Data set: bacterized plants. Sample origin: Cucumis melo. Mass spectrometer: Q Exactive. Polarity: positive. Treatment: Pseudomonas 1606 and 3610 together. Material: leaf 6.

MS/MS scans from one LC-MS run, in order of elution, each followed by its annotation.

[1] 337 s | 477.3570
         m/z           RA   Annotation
     81.0701          100      C6H9+
     95.0855           88     C7H11+
    109.1011           80     C8H13+
    125.0599           58    C7H9O2+
     83.0856           55     C6H11+
    149.1327           55    C11H17+
    155.0704           50   C8H11O3+
    121.1011           49     C9H13+
    123.1167           49     C9H15+
    137.0600           49    C8H9O2+
    107.0856           45     C8H11+
     97.1012           45     C7H13+
    187.1124           43   C13H15O+
    275.2733           41    C20H35+
    185.0962           38   C13H13O+
    151.0756           34   C9H11O2+
    159.1171           34    C12H15+
     93.0699           33      C7H9+
    417.3352           30  C27H45O3+
     85.1012           28     C6H13+
    119.0857           27     C9H11+
    161.1326           26    C12H17+
Best ion formula, uncertain: C29H49O5+.

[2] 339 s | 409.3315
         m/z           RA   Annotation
    127.0390          100    C6H7O3+
    391.3208           36  C25H43O3+
    183.1018           23  C10H15O3+
     83.0857           18     C6H11+
     97.1012           16     C7H13+
    197.1171           14  C11H17O3+
    253.1793           12  C15H25O3+
    409.3325           12 C25H45O4+ (precursor)
    169.0859           11   C9H13O3+
    111.1169           10     C8H15+
    115.0390           10    C5H7O3+
    109.0286            8    C6H5O2+
    265.1796            8  C16H25O3+
    195.1012            8  C11H15O3+
    239.1644            8  C14H23O3+
     85.1014            8     C6H13+
    225.1487            7  C13H21O3+
    211.1330            7  C12H19O3+
    251.1646            7  C15H23O3+
    141.0544            6    C7H9O3+
    267.1958            6  C16H27O3+
    281.2107            6  C17H29O3+
The ion is C25H45O4+.

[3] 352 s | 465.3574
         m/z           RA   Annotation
    129.0545          100    C6H9O3+
    113.0597           82    C6H9O2+
     85.1013           56     C6H13+
    101.0597           53    C5H9O2+
     95.0856           37     C7H11+
    149.1325           36    C11H17+
    163.1478           35    C12H19+
    109.1014           30     C8H13+
    447.3444           28
     83.0857           28     C6H11+
    121.1011           28     C9H13+
    107.0855           27     C8H11+
    135.1171           25    C10H15+
     81.0701           23      C6H9+
    181.0496           23    C9H9O4+
     97.1011           23     C7H13+
    289.2884           22    C21H37+
    111.1167           21     C8H15+
     93.0702           20      C7H9+
    419.3553           18
    177.1644           17    C13H21+
    123.1169           16     C9H15+
The ion is C28H49O5+.

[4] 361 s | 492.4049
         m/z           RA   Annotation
    443.3514          100  C29H47O3+
    383.3305           94   C27H43O+
    173.0961           94   C12H13O+
    401.3432           86  C27H45O2+
    187.1119           70   C13H15O+
    461.3622           67  C29H49O4+
    205.1224           51  C13H17O2+
    137.0594           51    C8H9O2+
     81.0701           46      C6H9+
    397.3470           37   C28H45O+
     95.0856           35     C7H11+
    109.1013           35     C8H13+
    335.3315           33   C23H43O+
    425.3415           32  C29H45O2+
    111.1168           31     C8H15+
    151.0755           26   C9H11O2+
    123.1170           24     C9H15+
    193.0860           23  C11H13O3+
     83.0861           21     C6H11+
     85.1014           14     C6H13+
    159.1171           14    C12H15+
     97.1011           12     C7H13+
Ion C30H54NO4+, likely [M+NH4]+ of C30H50O4; structure open.

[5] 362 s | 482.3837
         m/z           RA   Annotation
    137.0598          100    C8H9O2+
     99.0441           61    C5H7O2+
    447.3471           38  C28H47O4+
    151.0394           23    C8H7O3+
    403.3564           20  C27H47O2+
     81.0701           20      C6H9+
    429.3344           20
    169.0496           18    C8H9O4+
    349.3101           18  C23H41O2+
    193.1224           16  C12H17O2+
    207.1385           15  C13H19O2+
     85.1014           15     C6H13+
     83.0857           14     C6H11+
    161.1328           13    C12H17+
    111.1167           13     C8H15+
     95.0855           12     C7H11+
     97.1013           12     C7H13+
    109.1012            7     C8H13+
    277.2166            7  C18H29O2+
    221.1532            7  C14H21O2+
    405.3623            6
    189.1279            6   C13H17O+
Ion C28H52NO5+, likely [M+NH4]+ of C28H48O5; structure open.

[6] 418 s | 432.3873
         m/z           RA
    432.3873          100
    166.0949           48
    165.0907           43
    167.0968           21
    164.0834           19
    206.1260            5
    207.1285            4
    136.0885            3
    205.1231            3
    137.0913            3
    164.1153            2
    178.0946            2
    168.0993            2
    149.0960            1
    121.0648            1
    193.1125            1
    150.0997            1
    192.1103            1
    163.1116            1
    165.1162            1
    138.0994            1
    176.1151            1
Unknown.

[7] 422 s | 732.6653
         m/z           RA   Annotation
     95.0856          100     C7H11+
     81.0700           99      C6H9+
    109.1013           89     C8H13+
    107.0856           63     C8H11+
     93.0702           50      C7H9+
    121.1014           49     C9H13+
    135.1165           42    C10H15+
    147.1172           34    C11H15+
    575.5010           32
    105.0700           30      C8H9+
    603.5346           27
    149.1324           27    C11H17+
    123.1169           25     C9H15+
    161.1329           24    C12H17+
    119.0856           23     C9H11+
    159.1174           14    C12H15+
    173.1325           14    C13H17+
    133.1014           13    C10H13+
    163.1483           12    C12H19+
     79.0545           11      C6H7+
    137.1324           11    C10H17+
     91.0544           10      C7H7+
Ion C50H86NO2+, likely [M+NH4]+ of C50H82O2; structure open. Class: Prenol lipids.

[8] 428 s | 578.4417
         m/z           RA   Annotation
    165.0911          100  C10H13O2+
    560.4318           40 C34H58NO5+
    578.4419           26 C34H60NO6+ (precursor)
    132.0656           15  C5H10NO3+
    177.0914            9  C11H13O2+
    134.0811            7  C5H12NO3+
    203.1067            6  C13H15O2+
    205.1222            6  C13H17O2+
    191.1072            6  C12H15O2+
    146.0812            3
    175.0756            2
    114.0552            1
     83.0858            1
    427.3568            1
    149.0967            1
     97.1012            1
The ion is C34H60NO6+.
